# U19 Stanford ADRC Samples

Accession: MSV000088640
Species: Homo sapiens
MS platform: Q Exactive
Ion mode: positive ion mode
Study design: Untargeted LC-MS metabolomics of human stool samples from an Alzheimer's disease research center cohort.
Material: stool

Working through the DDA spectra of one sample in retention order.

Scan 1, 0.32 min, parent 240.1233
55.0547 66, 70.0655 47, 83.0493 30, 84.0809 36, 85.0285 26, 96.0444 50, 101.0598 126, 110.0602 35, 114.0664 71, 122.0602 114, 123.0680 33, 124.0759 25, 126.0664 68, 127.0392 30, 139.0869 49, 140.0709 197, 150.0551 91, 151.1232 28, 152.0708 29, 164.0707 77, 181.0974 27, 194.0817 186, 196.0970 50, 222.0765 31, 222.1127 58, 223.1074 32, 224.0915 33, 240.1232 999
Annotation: Composition C12H18NO4+; not identified further. Estimated probability 0.97.
Peaks:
55.0547 C4H7+
70.0655 C4H8N+
83.0493 C5H7O+
84.0809 C5H10N+
85.0285 C4H5O2+
96.0444 C5H6NO+
101.0598 C5H9O2+
110.0602 C6H8NO+
122.0602 C7H8NO+
123.0680 C7H9NO+•
124.0759 C7H10NO+
127.0392 C6H7O3+
140.0709 C7H10NO2+
150.0551 C8H8NO2+
152.0708 C8H10NO2+
164.0707 C9H10NO2+
194.0817 C10H12NO3+
196.0970 C10H14NO3+
222.1127 C12H16NO3+
224.0915 C11H14NO4+
240.1232 C12H18NO4+ (precursor)

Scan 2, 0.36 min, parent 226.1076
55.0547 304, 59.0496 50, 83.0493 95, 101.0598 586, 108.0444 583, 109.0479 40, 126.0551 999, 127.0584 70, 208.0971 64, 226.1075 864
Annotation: Ion C11H16NO4+, likely [M+H]+ of C11H15NO4; structure open. Estimated probability 0.77.
Peaks:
55.0547 C4H7+
59.0496 C3H7O+
83.0493 C5H7O+
101.0598 C5H9O2+
108.0444 C6H6NO+
126.0551 C6H8NO2+
208.0971 C11H14NO3+
226.1075 C11H16NO4+ (precursor)
Possible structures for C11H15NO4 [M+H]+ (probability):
5-(3-hydroxy-2-methyl-4-oxo-1-pyridinyl)pentanoic acid, Cc1c(O)c(=O)ccn1CCCCC(=O)O: 24%
not listed: 76%

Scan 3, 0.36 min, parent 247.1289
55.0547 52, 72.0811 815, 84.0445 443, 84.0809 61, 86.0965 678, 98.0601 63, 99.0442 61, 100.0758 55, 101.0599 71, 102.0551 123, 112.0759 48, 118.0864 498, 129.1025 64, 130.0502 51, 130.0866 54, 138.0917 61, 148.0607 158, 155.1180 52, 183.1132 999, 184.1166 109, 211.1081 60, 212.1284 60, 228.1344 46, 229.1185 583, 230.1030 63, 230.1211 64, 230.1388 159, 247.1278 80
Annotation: Ion C10H19N2O5+, likely [M+H]+ of C10H18N2O5; structure open. Likely class: Carboxylic acids and derivatives. Estimated probability 0.99.
Peaks:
55.0547 C4H7+
72.0811 C4H10N+
84.0445 C4H6NO+
84.0809 C5H10N+
86.0965 C5H12N+
98.0601 C5H8NO+
99.0442 C5H7O2+
100.0758 C5H10NO+
101.0599 C5H9O2+
102.0551 C4H8NO2+
112.0759 C6H10NO+
118.0864 C5H12NO2+
129.1025 C6H13N2O+
130.0502 C5H8NO3+
130.0866 C6H12NO2+
138.0917 C8H12NO+
148.0607 C5H10NO4+
155.1180 C8H15N2O+
183.1132 C9H15N2O2+
211.1081 C10H15N2O3+
229.1185 C10H17N2O4+
230.1030 C10H16NO5+
247.1278 C10H19N2O5+ (precursor)
Possible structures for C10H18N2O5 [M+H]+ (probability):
H-glu-val-oh, CC(C)C(NC(=O)C(N)CCC(=O)O)C(=O)O: 49%
gamma-glutamylvaline, CC(C)C(NC(=O)CCC(N)C(=O)O)C(=O)O: 9%
not listed: 42%

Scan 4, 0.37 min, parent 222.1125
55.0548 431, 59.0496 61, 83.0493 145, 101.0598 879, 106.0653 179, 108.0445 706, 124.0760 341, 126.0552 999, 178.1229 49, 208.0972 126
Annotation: Composition C12H16NO3+; not identified further. Estimated probability 0.97.
Peaks:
55.0548 C4H7+
59.0496 C3H7O+
83.0493 C5H7O+
101.0598 C5H9O2+
106.0653 C7H8N+
108.0445 C6H6NO+
124.0760 C7H10NO+
126.0552 C6H8NO2+
178.1229 C11H16NO+
208.0972 C11H14NO3+

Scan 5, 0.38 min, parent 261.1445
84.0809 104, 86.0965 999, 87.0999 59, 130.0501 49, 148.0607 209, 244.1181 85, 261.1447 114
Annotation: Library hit: Leu-Glu; C11H20N2O5; [M+H]+; CC(C)CC(N)C(=O)NC(CCC(=O)O)C(=O)O. A positional isomer or stereoisomer could give the same spectrum. Belongs to Carboxylic acids and derivatives.
Peaks:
84.0809 C5H10N+
86.0965 C5H12N+
130.0501 C5H8NO3+
148.0607 C5H10NO4+
261.1447 C11H21N2O5+ (precursor)

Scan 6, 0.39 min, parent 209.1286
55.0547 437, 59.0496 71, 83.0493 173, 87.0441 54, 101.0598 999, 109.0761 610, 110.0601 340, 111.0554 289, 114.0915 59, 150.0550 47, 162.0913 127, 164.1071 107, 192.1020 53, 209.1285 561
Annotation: Best ion formula, uncertain: C11H17N2O2+. Estimated probability 0.84.
Peaks:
55.0547 C4H7+
59.0496 C3H7O+
83.0493 C5H7O+
87.0441 C4H7O2+
101.0598 C5H9O2+
109.0761 C6H9N2+
110.0601 C6H8NO+
111.0554 C5H7N2O+
114.0915 C6H12NO+
150.0550 C8H8NO2+
162.0913 C10H12NO+
164.1071 C10H14NO+
192.1020 C11H14NO2+
209.1285 C11H17N2O2+ (precursor)

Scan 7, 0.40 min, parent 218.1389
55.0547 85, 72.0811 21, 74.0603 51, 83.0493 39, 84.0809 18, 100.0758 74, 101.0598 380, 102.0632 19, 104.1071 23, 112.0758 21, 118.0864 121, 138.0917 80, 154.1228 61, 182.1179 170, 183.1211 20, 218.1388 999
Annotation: Composition C10H20NO4+; not identified further. Estimated probability 1.00.
Peaks:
55.0547 C4H7+
72.0811 C4H10N+
74.0603 C3H8NO+
83.0493 C5H7O+
84.0809 C5H10N+
100.0758 C5H10NO+
101.0598 C5H9O2+
104.1071 C5H14NO+
112.0758 C6H10NO+
118.0864 C5H12NO2+
138.0917 C8H12NO+
154.1228 C9H16NO+
182.1179 C10H16NO2+
218.1388 C10H20NO4+ (precursor)

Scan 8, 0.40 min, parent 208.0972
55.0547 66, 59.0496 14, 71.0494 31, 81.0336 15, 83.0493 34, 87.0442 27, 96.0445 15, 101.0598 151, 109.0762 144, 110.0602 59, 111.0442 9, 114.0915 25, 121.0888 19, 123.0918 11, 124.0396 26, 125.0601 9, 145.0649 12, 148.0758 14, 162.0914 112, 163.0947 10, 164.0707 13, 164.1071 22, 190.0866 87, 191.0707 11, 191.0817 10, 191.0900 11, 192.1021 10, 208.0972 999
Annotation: Composition C11H14NO3+; not identified further. Estimated probability 0.98.
Peaks:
55.0547 C4H7+
59.0496 C3H7O+
71.0494 C4H7O+
81.0336 C5H5O+
83.0493 C5H7O+
87.0442 C4H7O2+
96.0445 C5H6NO+
101.0598 C5H9O2+
110.0602 C6H8NO+
111.0442 C6H7O2+
121.0888 C8H11N+•
124.0396 C6H6NO2+
125.0601 C7H9O2+
145.0649 C10H9O+
148.0758 C9H10NO+
162.0914 C10H12NO+
164.0707 C9H10NO2+
164.1071 C10H14NO+
190.0866 C11H12NO2+
191.0707 C11H11O3+
208.0972 C11H14NO3+ (precursor)

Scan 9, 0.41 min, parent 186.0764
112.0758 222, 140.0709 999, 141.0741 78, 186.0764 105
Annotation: Ion C8H12NO4+, likely [M+H]+ of C8H11NO4; structure open. Estimated probability 0.87.
Peaks:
112.0758 C6H10NO+
140.0709 C7H10NO2+
186.0764 C8H12NO4+ (precursor)
Possible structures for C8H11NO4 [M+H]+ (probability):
CC(=O)CN1C(=O)CCC1C(=O)O (in silico): 9%
1-(2-oxopropanoyl)pyrrolidine-2-carboxylic acid, CC(=O)C(=O)N1CCCC1C(=O)O: 5%
not listed: 86%

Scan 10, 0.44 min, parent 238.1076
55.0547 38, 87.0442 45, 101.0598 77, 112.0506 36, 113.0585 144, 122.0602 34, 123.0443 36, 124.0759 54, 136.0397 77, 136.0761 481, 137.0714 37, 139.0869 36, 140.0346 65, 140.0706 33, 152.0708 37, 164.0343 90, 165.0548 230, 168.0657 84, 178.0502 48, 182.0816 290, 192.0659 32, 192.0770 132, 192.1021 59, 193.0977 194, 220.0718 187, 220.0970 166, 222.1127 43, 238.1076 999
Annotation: Composition C12H16NO4+; not identified further. Estimated probability 1.00.
Peaks:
55.0547 C4H7+
87.0442 C4H7O2+
101.0598 C5H9O2+
122.0602 C7H8NO+
123.0443 C7H7O2+
124.0759 C7H10NO+
136.0397 C7H6NO2+
136.0761 C8H10NO+
140.0346 C6H6NO3+
140.0706 C7H10NO2+
152.0708 C8H10NO2+
164.0343 C8H6NO3+
165.0548 C9H9O3+
168.0657 C8H10NO3+
178.0502 C9H8NO3+
182.0816 C9H12NO3+
192.0659 C10H10NO3+
192.1021 C11H14NO2+
220.0970 C12H14NO3+
238.1076 C12H16NO4+ (precursor)

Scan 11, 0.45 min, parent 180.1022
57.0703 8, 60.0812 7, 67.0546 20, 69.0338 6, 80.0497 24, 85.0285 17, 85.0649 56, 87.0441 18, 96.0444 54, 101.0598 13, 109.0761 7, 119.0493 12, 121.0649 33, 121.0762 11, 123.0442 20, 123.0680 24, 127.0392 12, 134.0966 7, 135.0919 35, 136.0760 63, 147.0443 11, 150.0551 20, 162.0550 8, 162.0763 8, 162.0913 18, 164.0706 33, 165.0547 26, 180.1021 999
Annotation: Composition C10H14NO2+; not identified further. Estimated probability 0.98.
Peaks:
57.0703 C4H9+
60.0812 C3H10N+
67.0546 C5H7+
69.0338 C4H5O+
80.0497 C5H6N+
85.0285 C4H5O2+
85.0649 C5H9O+
87.0441 C4H7O2+
96.0444 C5H6NO+
101.0598 C5H9O2+
119.0493 C8H7O+
121.0649 C8H9O+
123.0442 C7H7O2+
123.0680 C7H9NO+•
134.0966 C9H12N+
136.0760 C8H10NO+
150.0551 C8H8NO2+
162.0913 C10H12NO+
164.0706 C9H10NO2+
180.1021 C10H14NO2+ (precursor)

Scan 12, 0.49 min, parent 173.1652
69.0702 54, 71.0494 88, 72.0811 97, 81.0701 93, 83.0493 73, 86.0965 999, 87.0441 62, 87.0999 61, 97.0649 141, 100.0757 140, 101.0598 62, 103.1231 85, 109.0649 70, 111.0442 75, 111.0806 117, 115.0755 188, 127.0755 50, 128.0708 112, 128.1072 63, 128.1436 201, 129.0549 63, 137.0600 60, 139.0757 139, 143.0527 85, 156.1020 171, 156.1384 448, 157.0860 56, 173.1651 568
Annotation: Ion C9H21N2O+, likely [M+H]+ of C9H20N2O; structure open. Likely class: Carboximidic acids and derivatives. Estimated probability 0.93.
Peaks:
69.0702 C5H9+
71.0494 C4H7O+
72.0811 C4H10N+
81.0701 C6H9+
83.0493 C5H7O+
86.0965 C5H12N+
100.0757 C5H10NO+
103.1231 C5H15N2+
128.1072 C7H14NO+
128.1436 C8H18N+
156.1384 C9H18NO+
173.1651 C9H21N2O+ (precursor)

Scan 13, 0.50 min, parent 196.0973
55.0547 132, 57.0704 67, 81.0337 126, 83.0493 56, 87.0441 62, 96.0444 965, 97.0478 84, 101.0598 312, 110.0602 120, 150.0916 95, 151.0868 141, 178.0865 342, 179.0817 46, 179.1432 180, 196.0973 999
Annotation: Composition C10H14NO3+; not identified further. Estimated probability 1.00.
Peaks:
55.0547 C4H7+
57.0704 C4H9+
81.0337 C5H5O+
83.0493 C5H7O+
87.0441 C4H7O2+
96.0444 C5H6NO+
101.0598 C5H9O2+
110.0602 C6H8NO+
150.0916 C9H12NO+
178.0865 C10H12NO2+
196.0973 C10H14NO3+ (precursor)

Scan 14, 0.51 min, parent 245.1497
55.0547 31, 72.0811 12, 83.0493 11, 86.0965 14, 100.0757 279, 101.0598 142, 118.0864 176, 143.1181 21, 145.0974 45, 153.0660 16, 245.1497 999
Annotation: Composition C11H21N2O4+; not identified further. Estimated probability 0.98.
Peaks:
55.0547 C4H7+
72.0811 C4H10N+
83.0493 C5H7O+
86.0965 C5H12N+
100.0757 C5H10NO+
101.0598 C5H9O2+
118.0864 C5H12NO2+
143.1181 C7H15N2O+
145.0974 C6H13N2O2+
245.1497 C11H21N2O4+ (precursor)

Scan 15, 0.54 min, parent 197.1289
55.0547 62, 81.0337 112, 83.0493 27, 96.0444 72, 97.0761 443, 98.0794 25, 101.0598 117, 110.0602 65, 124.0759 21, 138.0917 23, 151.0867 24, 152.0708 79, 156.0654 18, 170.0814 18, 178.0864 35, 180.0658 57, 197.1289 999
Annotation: Best ion formula, uncertain: C10H17N2O2+. Estimated probability 0.59.
Peaks:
55.0547 C4H7+
81.0337 C5H5O+
83.0493 C5H7O+
96.0444 C5H6NO+
97.0761 C5H9N2+
101.0598 C5H9O2+
110.0602 C6H8NO+
124.0759 C7H10NO+
138.0917 C8H12NO+
151.0867 C8H11N2O+
152.0708 C8H10NO2+
197.1289 C10H17N2O2+ (precursor)

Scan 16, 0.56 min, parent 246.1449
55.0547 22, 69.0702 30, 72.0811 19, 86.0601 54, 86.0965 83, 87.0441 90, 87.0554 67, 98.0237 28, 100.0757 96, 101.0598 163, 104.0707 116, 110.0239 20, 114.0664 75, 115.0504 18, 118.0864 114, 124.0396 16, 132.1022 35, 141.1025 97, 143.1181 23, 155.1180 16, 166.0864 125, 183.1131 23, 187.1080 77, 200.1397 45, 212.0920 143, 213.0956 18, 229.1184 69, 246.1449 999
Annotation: Ion C10H20N3O4+, likely [M+H]+ of C10H19N3O4; structure open. Likely class: Carboxylic acids and derivatives. Estimated probability 0.99.
Peaks:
55.0547 C4H7+
69.0702 C5H9+
72.0811 C4H10N+
86.0601 C4H8NO+
86.0965 C5H12N+
87.0441 C4H7O2+
87.0554 C3H7N2O+
98.0237 C4H4NO2+
100.0757 C5H10NO+
101.0598 C5H9O2+
104.0707 C4H10NO2+
110.0239 C5H4NO2+
114.0664 C4H8N3O+
115.0504 C4H7N2O2+
118.0864 C5H12NO2+
124.0396 C6H6NO2+
132.1022 C6H14NO2+
141.1025 C7H13N2O+
143.1181 C7H15N2O+
155.1180 C8H15N2O+
166.0864 C9H12NO2+
183.1131 C9H15N2O2+
187.1080 C8H15N2O3+
200.1397 C9H18N3O2+
229.1184 C10H17N2O4+
246.1449 C10H20N3O4+ (precursor)
Possible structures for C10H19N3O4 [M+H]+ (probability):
Asparaginyl-Isoleucine, CCC(C)C(NC(=O)C(N)CC(N)=O)C(=O)O: 6%
Asn-Leu, CC(C)CC(NC(=O)C(N)CC(N)=O)C(=O)O: 5%
not listed: 89%

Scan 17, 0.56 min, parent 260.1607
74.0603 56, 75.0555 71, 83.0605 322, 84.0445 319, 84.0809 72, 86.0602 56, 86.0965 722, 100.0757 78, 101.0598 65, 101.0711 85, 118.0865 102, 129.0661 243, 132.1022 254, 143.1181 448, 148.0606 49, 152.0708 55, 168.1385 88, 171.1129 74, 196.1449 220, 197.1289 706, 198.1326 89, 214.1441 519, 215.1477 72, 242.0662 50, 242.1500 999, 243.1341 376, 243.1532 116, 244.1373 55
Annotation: Ion C11H22N3O4+, likely [M+H]+ of C11H21N3O4; structure open. Likely class: Carboxylic acids and derivatives. Estimated probability 0.97.
Peaks:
74.0603 C3H8NO+
75.0555 C2H7N2O+
83.0605 C4H7N2+
84.0445 C4H6NO+
84.0809 C5H10N+
86.0602 C4H8NO+
86.0965 C5H12N+
100.0757 C5H10NO+
101.0598 C5H9O2+
101.0711 C4H9N2O+
118.0865 C5H12NO2+
129.0661 C5H9N2O2+
132.1022 C6H14NO2+
143.1181 C7H15N2O+
148.0606 C5H10NO4+
152.0708 C8H10NO2+
168.1385 C10H18NO+
171.1129 C8H15N2O2+
196.1449 C10H18N3O+
197.1289 C10H17N2O2+
242.1500 C11H20N3O3+
243.1341 C11H19N2O4+
Possible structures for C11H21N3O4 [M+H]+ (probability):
Gln-Ile, CCC(C)C(NC(=O)C(N)CCC(N)=O)C(=O)O: 10%
Gln-Leu, CC(C)CC(NC(=O)C(N)CCC(N)=O)C(=O)O: 6%
not listed: 84%

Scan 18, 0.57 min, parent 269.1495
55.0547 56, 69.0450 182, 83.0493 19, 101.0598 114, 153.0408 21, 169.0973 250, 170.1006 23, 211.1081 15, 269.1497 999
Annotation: Best ion formula, uncertain: C13H21N2O4+. Estimated probability 0.69.
Peaks:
55.0547 C4H7+
69.0450 C3H5N2+
83.0493 C5H7O+
101.0598 C5H9O2+
169.0973 C8H13N2O2+
211.1081 C10H15N2O3+
269.1497 C13H21N2O4+ (precursor)
Possible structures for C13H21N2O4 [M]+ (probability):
O=C(O)CCCCn1cc[n+](CCCCC(=O)O)c1 (in silico): 17%
not listed: 83%

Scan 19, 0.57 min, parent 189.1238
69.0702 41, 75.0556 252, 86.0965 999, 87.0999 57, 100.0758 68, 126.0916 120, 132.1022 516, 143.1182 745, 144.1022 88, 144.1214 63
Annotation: Ion C8H17N2O3+, likely [M+H]+ of C8H16N2O3; structure open. Likely class: Carboxylic acids and derivatives. Estimated probability 0.95.
Peaks:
69.0702 C5H9+
75.0556 C2H7N2O+
86.0965 C5H12N+
100.0758 C5H10NO+
126.0916 C7H12NO+
132.1022 C6H14NO2+
143.1182 C7H15N2O+
144.1022 C7H14NO2+
Possible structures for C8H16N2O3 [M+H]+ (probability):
Gly-Ile, CCC(C)C(NC(=O)CN)C(=O)O: 15%
Gly-Leu, CC(C)CC(NC(=O)CN)C(=O)O: 12%
not listed: 73%

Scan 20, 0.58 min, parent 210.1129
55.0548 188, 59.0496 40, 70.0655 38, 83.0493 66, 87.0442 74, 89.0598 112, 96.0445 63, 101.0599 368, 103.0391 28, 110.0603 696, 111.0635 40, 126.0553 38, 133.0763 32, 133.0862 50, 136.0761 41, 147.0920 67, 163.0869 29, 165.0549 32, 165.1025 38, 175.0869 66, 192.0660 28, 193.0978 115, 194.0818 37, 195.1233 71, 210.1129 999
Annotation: Composition C11H16NO3+; not identified further. Estimated probability 0.99.
Peaks:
55.0548 C4H7+
59.0496 C3H7O+
70.0655 C4H8N+
83.0493 C5H7O+
87.0442 C4H7O2+
96.0445 C5H6NO+
101.0599 C5H9O2+
103.0391 C4H7O3+
110.0603 C6H8NO+
126.0553 C6H8NO2+
136.0761 C8H10NO+
165.0549 C9H9O3+
194.0818 C10H12NO3+
210.1129 C11H16NO3+ (precursor)
Possible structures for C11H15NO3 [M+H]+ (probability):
5-(4-methyl-2-oxo-1-pyridinyl)pentanoic acid, Cc1ccn(CCCCC(=O)O)c(=O)c1: 6%
5-(3-methyl-2-oxo-1-pyridinyl)pentanoic acid, Cc1cccn(CCCCC(=O)O)c1=O: 4%
not listed: 90%
